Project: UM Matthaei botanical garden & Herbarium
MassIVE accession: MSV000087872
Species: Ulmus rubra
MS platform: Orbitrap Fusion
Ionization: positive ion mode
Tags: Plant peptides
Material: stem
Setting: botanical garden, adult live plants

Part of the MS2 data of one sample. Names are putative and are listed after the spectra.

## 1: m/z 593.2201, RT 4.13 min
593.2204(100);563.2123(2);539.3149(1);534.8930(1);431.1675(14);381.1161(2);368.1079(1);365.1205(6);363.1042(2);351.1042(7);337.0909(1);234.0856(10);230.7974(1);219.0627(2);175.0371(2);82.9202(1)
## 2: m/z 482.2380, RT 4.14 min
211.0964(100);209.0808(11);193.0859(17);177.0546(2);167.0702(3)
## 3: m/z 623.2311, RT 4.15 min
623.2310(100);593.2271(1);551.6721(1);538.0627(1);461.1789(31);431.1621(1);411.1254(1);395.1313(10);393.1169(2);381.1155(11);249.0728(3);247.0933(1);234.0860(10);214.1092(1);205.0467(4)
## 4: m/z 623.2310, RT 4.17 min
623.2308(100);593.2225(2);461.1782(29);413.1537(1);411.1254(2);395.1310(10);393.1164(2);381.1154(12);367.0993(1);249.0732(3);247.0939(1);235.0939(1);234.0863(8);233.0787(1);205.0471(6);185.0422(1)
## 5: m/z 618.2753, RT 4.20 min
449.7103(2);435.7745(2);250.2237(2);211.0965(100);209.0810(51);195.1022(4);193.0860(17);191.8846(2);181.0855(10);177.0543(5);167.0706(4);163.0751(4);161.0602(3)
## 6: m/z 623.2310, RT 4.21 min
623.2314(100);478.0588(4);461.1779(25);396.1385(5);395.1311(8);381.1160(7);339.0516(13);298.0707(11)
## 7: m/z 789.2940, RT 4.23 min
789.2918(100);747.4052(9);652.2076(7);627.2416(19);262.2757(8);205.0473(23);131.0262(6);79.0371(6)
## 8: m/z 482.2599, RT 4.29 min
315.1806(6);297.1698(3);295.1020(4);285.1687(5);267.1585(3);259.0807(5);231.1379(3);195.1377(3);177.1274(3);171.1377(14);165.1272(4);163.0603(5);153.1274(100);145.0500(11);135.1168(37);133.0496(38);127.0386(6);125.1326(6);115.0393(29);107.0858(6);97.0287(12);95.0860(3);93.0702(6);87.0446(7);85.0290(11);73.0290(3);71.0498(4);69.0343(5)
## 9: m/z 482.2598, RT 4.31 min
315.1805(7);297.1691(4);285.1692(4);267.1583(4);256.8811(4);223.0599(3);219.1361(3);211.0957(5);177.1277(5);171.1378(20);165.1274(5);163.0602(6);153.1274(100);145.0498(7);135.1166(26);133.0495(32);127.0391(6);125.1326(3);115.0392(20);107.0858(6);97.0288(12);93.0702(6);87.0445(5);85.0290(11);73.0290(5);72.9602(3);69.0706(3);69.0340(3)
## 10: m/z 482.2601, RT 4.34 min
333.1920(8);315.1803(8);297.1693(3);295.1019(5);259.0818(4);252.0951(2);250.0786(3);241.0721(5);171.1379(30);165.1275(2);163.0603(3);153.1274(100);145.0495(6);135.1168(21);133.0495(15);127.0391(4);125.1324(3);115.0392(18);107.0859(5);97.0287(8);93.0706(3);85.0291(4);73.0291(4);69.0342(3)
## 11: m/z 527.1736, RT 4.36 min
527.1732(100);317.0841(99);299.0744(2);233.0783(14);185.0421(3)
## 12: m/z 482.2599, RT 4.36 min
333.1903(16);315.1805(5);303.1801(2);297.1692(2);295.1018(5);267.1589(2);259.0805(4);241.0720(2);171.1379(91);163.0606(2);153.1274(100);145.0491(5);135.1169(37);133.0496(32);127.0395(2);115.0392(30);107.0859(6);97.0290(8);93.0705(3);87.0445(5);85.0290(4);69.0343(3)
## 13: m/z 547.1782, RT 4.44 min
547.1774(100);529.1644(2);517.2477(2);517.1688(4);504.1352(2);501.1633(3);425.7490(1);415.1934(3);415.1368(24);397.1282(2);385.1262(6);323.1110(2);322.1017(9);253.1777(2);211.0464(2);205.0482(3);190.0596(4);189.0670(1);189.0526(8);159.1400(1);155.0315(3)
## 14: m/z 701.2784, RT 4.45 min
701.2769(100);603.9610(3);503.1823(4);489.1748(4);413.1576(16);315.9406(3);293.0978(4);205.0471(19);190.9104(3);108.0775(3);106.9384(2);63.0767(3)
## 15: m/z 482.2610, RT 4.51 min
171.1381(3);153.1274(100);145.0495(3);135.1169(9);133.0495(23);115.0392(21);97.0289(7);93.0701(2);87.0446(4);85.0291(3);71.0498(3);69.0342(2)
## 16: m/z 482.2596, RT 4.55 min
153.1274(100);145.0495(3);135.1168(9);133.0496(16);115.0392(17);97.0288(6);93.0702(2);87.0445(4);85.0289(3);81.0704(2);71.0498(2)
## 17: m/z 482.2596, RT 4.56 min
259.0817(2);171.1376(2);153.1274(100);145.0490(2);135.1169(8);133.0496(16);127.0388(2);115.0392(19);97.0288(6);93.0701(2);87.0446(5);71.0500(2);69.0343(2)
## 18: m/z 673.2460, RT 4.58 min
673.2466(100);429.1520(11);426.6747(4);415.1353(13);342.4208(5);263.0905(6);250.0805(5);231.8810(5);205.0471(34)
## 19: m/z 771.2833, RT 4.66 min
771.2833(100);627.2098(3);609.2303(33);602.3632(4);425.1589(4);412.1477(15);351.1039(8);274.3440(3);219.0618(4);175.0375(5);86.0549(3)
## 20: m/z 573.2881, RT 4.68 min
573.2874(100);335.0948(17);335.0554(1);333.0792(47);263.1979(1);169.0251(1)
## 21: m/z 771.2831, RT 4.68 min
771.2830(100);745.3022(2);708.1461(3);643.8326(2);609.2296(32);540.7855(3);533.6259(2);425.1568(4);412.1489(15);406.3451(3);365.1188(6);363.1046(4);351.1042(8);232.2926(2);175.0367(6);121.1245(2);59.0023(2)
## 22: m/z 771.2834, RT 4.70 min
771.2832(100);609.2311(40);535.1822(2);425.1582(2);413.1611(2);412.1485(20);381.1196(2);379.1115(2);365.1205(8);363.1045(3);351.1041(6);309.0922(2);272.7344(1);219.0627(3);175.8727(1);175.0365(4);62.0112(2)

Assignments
1 (593.2201): Ion C27H38NaO13+, likely [M+Na]+ of C27H38O13; structure open. Class: Lignan glycosides.
Possible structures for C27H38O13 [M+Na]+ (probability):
  COc1cc(C(O)C(CO)Oc2c(OC)cc(CCCO)cc2OC)ccc1OC1OC(CO)C(O)C(O)C1O, p=43%
  not listed, p=57%
Peaks:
  m/z 593.2204 C27H38NaO13+ (precursor)
  m/z 563.2123 C26H36NaO12+ loss of CH2O
  m/z 431.1675 C21H28NaO8+ loss of C6H10O5
  m/z 381.1161 C16H22NaO9+
  m/z 365.1205 C16H22NaO8+
  m/z 363.1042 C16H20NaO8+
  m/z 351.1042 C15H20NaO8+
  m/z 234.0856 C11H15NaO4+•
  m/z 219.0627 C10H12NaO4+
  m/z 175.0371 C8H8NaO3+
2 (482.2380): Ion C24H36NO9+, likely [M+NH4]+ of C24H32O9; structure open.
Peaks:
  m/z 211.0964 C11H15O4+
  m/z 209.0808 C11H13O4+
  m/z 193.0859 C11H13O3+
3 (623.2311): Ion C28H40NaO14+, likely [M+Na]+ of C28H40O14; structure open. Class: Lignan glycosides.
Possible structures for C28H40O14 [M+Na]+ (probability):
  COc1cc(CCCO)cc(OC)c1OC(CO)C(O)c1cc(OC)c(OC2OC(CO)C(O)C(O)C2O)c(OC)c1 (in silico), p=16%
  not listed, p=84%
Peaks:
  m/z 623.2310 C28H40NaO14+ (precursor)
  m/z 461.1789 C22H30NaO9+ loss of C6H10O5
  m/z 411.1254 C17H24NaO10+
  m/z 395.1313 C17H24NaO9+
  m/z 381.1155 C16H22NaO9+
  m/z 249.0728 C11H14NaO5+
  m/z 234.0860 C11H15NaO4+•
  m/z 205.0467 C9H10NaO4+
4 (623.2310): Ion C28H40NaO14+, likely [M+Na]+ of C28H40O14; structure open. Class: Lignan glycosides.
Possible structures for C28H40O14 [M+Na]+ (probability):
  COc1cc(CCCO)cc(OC)c1OC(CO)C(O)c1cc(OC)c(OC2OC(CO)C(O)C(O)C2O)c(OC)c1 (in silico), p=16%
  not listed, p=84%
Peaks:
  m/z 623.2308 C28H40NaO14+ (precursor)
  m/z 593.2225 C27H38NaO13+ loss of CH2O
  m/z 461.1782 C22H30NaO9+ loss of C6H10O5
  m/z 411.1254 C17H24NaO10+
  m/z 395.1310 C17H24NaO9+
  m/z 381.1154 C16H22NaO9+
  m/z 249.0732 C11H14NaO5+
  m/z 234.0863 C11H15NaO4+•
  m/z 205.0471 C9H10NaO4+
5 (618.2753): Ion C28H44NO14+, likely [M+NH4]+ of C28H40O14; structure open. Class: Lignan glycosides.
Possible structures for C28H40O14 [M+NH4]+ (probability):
  COc1cc(C(OC2OC(CO)C(O)C(O)C2O)C(CO)Oc2c(OC)cc(CCCO)cc2OC)cc(OC)c1O (in silico), p=6%
  COc1cc(CCCO)cc(OC)c1OC(CO)C(O)c1cc(OC)c(OC2OC(CO)C(O)C(O)C2O)c(OC)c1 (in silico), p=4%
  COc1cc(C(O)C(COC2OC(CO)C(O)C(O)C2O)Oc2c(OC)cc(CCCO)cc2OC)cc(OC)c1O (in silico), p=3%
  not listed, p=87%
Peaks:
  m/z 211.0965 C11H15O4+
  m/z 209.0810 C11H13O4+
  m/z 193.0860 C11H13O3+
  m/z 181.0855 C10H13O3+
  m/z 177.0543 C10H9O3+
6 (623.2310): Ion formula C28H40NaO14+; adduct and structure open.
Peaks:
  m/z 623.2314 C28H40NaO14+ (precursor)
  m/z 461.1779 C22H30NaO9+ loss of C6H10O5
  m/z 396.1385 C17H25NaO9+•
  m/z 395.1311 C17H24NaO9+
  m/z 381.1160 C16H22NaO9+
  m/z 339.0516 C18H11O7+
7 (789.2940): Unknown.
8 (482.2599): Ion C21H40NO11+, likely [M+NH4]+ of C21H36O11; structure open.
Possible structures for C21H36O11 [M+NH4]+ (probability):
  C=CC1(C)CCC(C(C)(C)OC2OC(COC3OCC(O)(CO)C3O)C(O)C(O)C2O)O1, p=13%
  CC1(C)C2CCC(O)(COC3OC(COC4OCC(O)(CO)C4O)C(O)C(O)C3O)C1C2, p=4%
  CC1(C)OC2(C)CCC1CC2OC1OC(COC2OCC(O)(CO)C2O)C(O)C(O)C1O, p=4%
  Linalool oxide D 3-[apiosyl-(1->6)-glucoside], C=CC1(C)CCC(OC2OC(COC3OCC(O)(CO)C3O)C(O)C(O)C2O)C(C)(C)O1, p=4%
  not listed, p=75%
Peaks:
  m/z 315.1806 C16H27O6+ loss of C5H13NO5
  m/z 295.1020 C11H19O9+ loss of C10H21NO2
  m/z 285.1687 C15H25O5+ loss of C6H15NO6
  m/z 259.0807 C11H15O7+
  m/z 171.1377 C10H19O2+
  m/z 165.1272 C11H17O+
  m/z 163.0603 C6H11O5+
  m/z 153.1274 C10H17O+
  m/z 145.0500 C6H9O4+
  m/z 135.1168 C10H15+
  m/z 133.0496 C5H9O4+
  m/z 127.0386 C6H7O3+
  m/z 125.1326 C9H17+
  m/z 115.0393 C5H7O3+
  m/z 107.0858 C8H11+
  m/z 97.0287 C5H5O2+
  m/z 93.0702 C7H9+
  m/z 87.0446 C4H7O2+
  m/z 85.0290 C4H5O2+
  m/z 71.0498 C4H7O+
  m/z 69.0343 C4H5O+
9 (482.2598): Ion C21H40NO11+, likely [M+NH4]+ of C21H36O11; structure open.
Peaks:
  m/z 315.1805 C16H27O6+ loss of C5H13NO5
  m/z 285.1692 C15H25O5+ loss of C6H15NO6
  m/z 211.0957 C11H15O4+
  m/z 177.1277 C12H17O+
  m/z 171.1378 C10H19O2+
  m/z 165.1274 C11H17O+
  m/z 163.0602 C6H11O5+
  m/z 153.1274 C10H17O+
  m/z 145.0498 C6H9O4+
  m/z 135.1166 C10H15+
  m/z 133.0495 C5H9O4+
  m/z 127.0391 C6H7O3+
  m/z 115.0392 C5H7O3+
  m/z 107.0858 C8H11+
  m/z 97.0288 C5H5O2+
  m/z 93.0702 C7H9+
  m/z 87.0445 C4H7O2+
  m/z 85.0290 C4H5O2+
  m/z 73.0290 C3H5O2+
10 (482.2601): Ion C21H40NO11+, likely [M+NH4]+ of C21H36O11; structure open. Class: Prenol lipids.
Peaks:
  m/z 333.1920 C16H29O7+ loss of C5H11NO4
  m/z 315.1803 C16H27O6+ loss of C5H13NO5
  m/z 295.1019 C11H19O9+ loss of C10H21NO2
  m/z 241.0721 C11H13O6+
  m/z 171.1379 C10H19O2+
  m/z 153.1274 C10H17O+
  m/z 145.0495 C6H9O4+
  m/z 135.1168 C10H15+
  m/z 133.0495 C5H9O4+
  m/z 115.0392 C5H7O3+
  m/z 107.0859 C8H11+
  m/z 97.0287 C5H5O2+
  m/z 73.0291 C3H5O2+
11 (527.1736): Ion C22H32NaO13+, likely [M+Na]+ of C22H32O13; structure open. Class: Organooxygen compounds.
Possible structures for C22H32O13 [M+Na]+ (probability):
  CCC(=O)c1cc(OC)c(OC2OC(COC3OCC(O)(CO)C3O)C(O)C(O)C2O)c(OC)c1 (in silico), p=15%
  COc1cc(C=CCO)cc(OC)c1OC1OC(COC2OCC(O)(CO)C2O)C(O)C(O)C1O, p=4%
  CCC(=O)c1cc(OC)c(OC2OC(COC3(O)COCC3(O)CO)C(O)C(O)C2O)c(OC)c1 (in silico), p=3%
  not listed, p=78%
Peaks:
  m/z 527.1732 C22H32NaO13+ (precursor)
  m/z 317.0841 C11H18NaO9+
  m/z 233.0783 C11H14NaO4+
12 (482.2599): Ion C21H40NO11+, likely [M+NH4]+ of C21H36O11; structure open.
Peaks:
  m/z 333.1903 C16H29O7+ loss of C5H11NO4
  m/z 315.1805 C16H27O6+ loss of C5H13NO5
  m/z 295.1018 C11H19O9+ loss of C10H21NO2
  m/z 259.0805 C11H15O7+
  m/z 171.1379 C10H19O2+
  m/z 153.1274 C10H17O+
  m/z 145.0491 C6H9O4+
  m/z 135.1169 C10H15+
  m/z 133.0496 C5H9O4+
  m/z 115.0392 C5H7O3+
  m/z 107.0859 C8H11+
  m/z 97.0290 C5H5O2+
  m/z 87.0445 C4H7O2+
13 (547.1782): Ion C25H32NaO12+, likely [M+Na]+ of C25H32O12; structure open.
Peaks:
  m/z 547.1774 C25H32NaO12+ (precursor)
  m/z 517.1688 C24H30NaO11+ loss of CH2O
  m/z 415.1368 C20H24NaO8+ loss of C5H8O4
  m/z 385.1262 C19H22NaO7+ loss of C6H10O5
  m/z 323.1110 C14H20NaO7+
  m/z 322.1017 C14H19NaO7+•
  m/z 253.1777 C13H26NaO3+
  m/z 205.0482 C9H10NaO4+
  m/z 190.0596 C9H11NaO3+•
  m/z 189.0526 C9H10NaO3+
  m/z 155.0315 C5H8NaO4+
14 (701.2784): Unassigned.
15 (482.2610): Ion C21H40NO11+, likely [M+NH4]+ of C21H36O11; structure open.
Possible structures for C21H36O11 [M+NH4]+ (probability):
  C=CC1(C)CCC(C(C)(C)OC2OC(COC3OCC(O)(CO)C3O)C(O)C(O)C2O)O1, p=13%
  CC1(C)C2CCC(O)(COC3OC(COC4OCC(O)(CO)C4O)C(O)C(O)C3O)C1C2, p=4%
  CC1(C)OC2(C)CCC1CC2OC1OC(COC2OCC(O)(CO)C2O)C(O)C(O)C1O, p=4%
  Linalool oxide D 3-[apiosyl-(1->6)-glucoside], C=CC1(C)CCC(OC2OC(COC3OCC(O)(CO)C3O)C(O)C(O)C2O)C(C)(C)O1, p=4%
  not listed, p=75%
Peaks:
  m/z 153.1274 C10H17O+
  m/z 135.1169 C10H15+
  m/z 133.0495 C5H9O4+
  m/z 115.0392 C5H7O3+
  m/z 97.0289 C5H5O2+
  m/z 87.0446 C4H7O2+
16 (482.2596): Ion C21H40NO11+, likely [M+NH4]+ of C21H36O11; structure open.
Possible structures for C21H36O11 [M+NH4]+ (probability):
  C=CC1(C)CCC(C(C)(C)OC2OC(COC3OCC(O)(CO)C3O)C(O)C(O)C2O)O1, p=13%
  CC1(C)C2CCC(O)(COC3OC(COC4OCC(O)(CO)C4O)C(O)C(O)C3O)C1C2, p=4%
  CC1(C)OC2(C)CCC1CC2OC1OC(COC2OCC(O)(CO)C2O)C(O)C(O)C1O, p=4%
  Linalool oxide D 3-[apiosyl-(1->6)-glucoside], C=CC1(C)CCC(OC2OC(COC3OCC(O)(CO)C3O)C(O)C(O)C2O)C(C)(C)O1, p=4%
  not listed, p=75%
Peaks:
  m/z 153.1274 C10H17O+
  m/z 135.1168 C10H15+
  m/z 133.0496 C5H9O4+
  m/z 115.0392 C5H7O3+
  m/z 97.0288 C5H5O2+
  m/z 87.0445 C4H7O2+
17 (482.2596): Ion C21H40NO11+, likely [M+NH4]+ of C21H36O11; structure open.
Possible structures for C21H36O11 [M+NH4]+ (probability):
  C=CC1(C)CCC(C(C)(C)OC2OC(COC3OCC(O)(CO)C3O)C(O)C(O)C2O)O1, p=13%
  CC1(C)C2CCC(O)(COC3OC(COC4OCC(O)(CO)C4O)C(O)C(O)C3O)C1C2, p=4%
  CC1(C)OC2(C)CCC1CC2OC1OC(COC2OCC(O)(CO)C2O)C(O)C(O)C1O, p=4%
  Linalool oxide D 3-[apiosyl-(1->6)-glucoside], C=CC1(C)CCC(OC2OC(COC3OCC(O)(CO)C3O)C(O)C(O)C2O)C(C)(C)O1, p=4%
  not listed, p=75%
Peaks:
  m/z 153.1274 C10H17O+
  m/z 135.1169 C10H15+
  m/z 133.0496 C5H9O4+
  m/z 115.0392 C5H7O3+
  m/z 97.0288 C5H5O2+
  m/z 87.0446 C4H7O2+
18 (673.2460): Ion C32H42NaO14+, likely [M+Na]+ of C32H42O14; structure open.
Possible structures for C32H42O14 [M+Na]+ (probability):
  COc1cc(C(O)C(CO)Oc2c(OC)cc(C(O)C(CO)Oc3c(OC)cc(CC(O)CO)cc3OC)cc2OC)ccc1O, p=34%
  COc1cc(C(O)C(CO)Oc2c(OC)cc(C(O)C(CO)Oc3c(OC)cc(C(C)O)cc3OC)cc2OC)cc(OC)c1O (in silico), p=5%
  not listed, p=61%
Peaks:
  m/z 673.2466 C32H42NaO14+ (precursor)
  m/z 429.1520 C21H26NaO8+
  m/z 415.1353 C20H24NaO8+
  m/z 250.0805 C11H15NaO5+•
  m/z 205.0471 C9H10NaO4+
19 (771.2833): Ion C37H48NaO16+, likely [M+Na]+ of C37H48O16; structure open.
Possible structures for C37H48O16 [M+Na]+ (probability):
  COc1cc(C(O)C(CO)Oc2c(OC)cc(C3Oc4c(OC)cc(CCCO)cc4C3CO)cc2OC)ccc1OC1OC(CO)C(O)C(O)C1O (in silico), p=13%
  COc1cc(CC2COC(c3cc(OC)c(OC(CO)C(O)c4ccc(OC5OC(CO)C(O)C(O)C5O)c(OC)c4)c(OC)c3)C2CO)ccc1O (in silico), p=7%
  not listed, p=80%
Peaks:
  m/z 771.2833 C37H48NaO16+ (precursor)
  m/z 627.2098 C32H35O13+ loss of C5H13NaO3
  m/z 609.2303 C31H38NaO11+ loss of C6H10O5
  m/z 351.1039 C15H20NaO8+
  m/z 175.0375 C8H8NaO3+
20 (573.2881): Ion C26H46NaO12+, likely [M+Na]+ of C26H46O12; structure open.
Peaks:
  m/z 573.2874 C26H46NaO12+ (precursor)
  m/z 335.0948 C11H20NaO10+
  m/z 333.0792 C11H18NaO10+
21 (771.2831): Ion C37H48NaO16+, likely [M+Na]+ of C37H48O16; structure open.
Possible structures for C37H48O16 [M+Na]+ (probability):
  COc1cc(C(O)C(CO)Oc2c(OC)cc(C3Oc4c(OC)cc(CCCO)cc4C3CO)cc2OC)ccc1OC1OC(CO)C(O)C(O)C1O (in silico), p=13%
  COc1cc(CC2COC(c3cc(OC)c(OC(CO)C(O)c4ccc(OC5OC(CO)C(O)C(O)C5O)c(OC)c4)c(OC)c3)C2CO)ccc1O (in silico), p=7%
  not listed, p=80%
Peaks:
  m/z 771.2830 C37H48NaO16+ (precursor)
  m/z 609.2296 C31H38NaO11+ loss of C6H10O5
  m/z 425.1568 C22H26NaO7+
  m/z 412.1489 C21H25NaO7+•
  m/z 365.1188 C25H17O3+
  m/z 363.1046 C16H20NaO8+
  m/z 351.1042 C15H20NaO8+
  m/z 175.0367 C8H8NaO3+
22 (771.2834): Ion C37H48NaO16+, likely [M+Na]+ of C37H48O16; structure open.
Possible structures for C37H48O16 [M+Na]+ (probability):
  COc1cc(C(O)C(CO)Oc2c(OC)cc(C3Oc4c(OC)cc(CCCO)cc4C3CO)cc2OC)ccc1OC1OC(CO)C(O)C(O)C1O (in silico), p=13%
  COc1cc(CC2COC(c3cc(OC)c(OC(CO)C(O)c4ccc(OC5OC(CO)C(O)C(O)C5O)c(OC)c4)c(OC)c3)C2CO)ccc1O (in silico), p=7%
  not listed, p=80%
Peaks:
  m/z 771.2832 C37H48NaO16+ (precursor)
  m/z 609.2311 C31H38NaO11+ loss of C6H10O5
  m/z 535.1822 C26H31O12+
  m/z 413.1611 C23H25O7+
  m/z 412.1485 C21H25NaO7+•
  m/z 381.1196 C18H21O9+
  m/z 365.1205 C16H22NaO8+
  m/z 363.1045 C16H20NaO8+
  m/z 351.1041 C15H20NaO8+
  m/z 309.0922 C22H13O2+
  m/z 219.0627 C10H12NaO4+
  m/z 175.0365 C8H8NaO3+
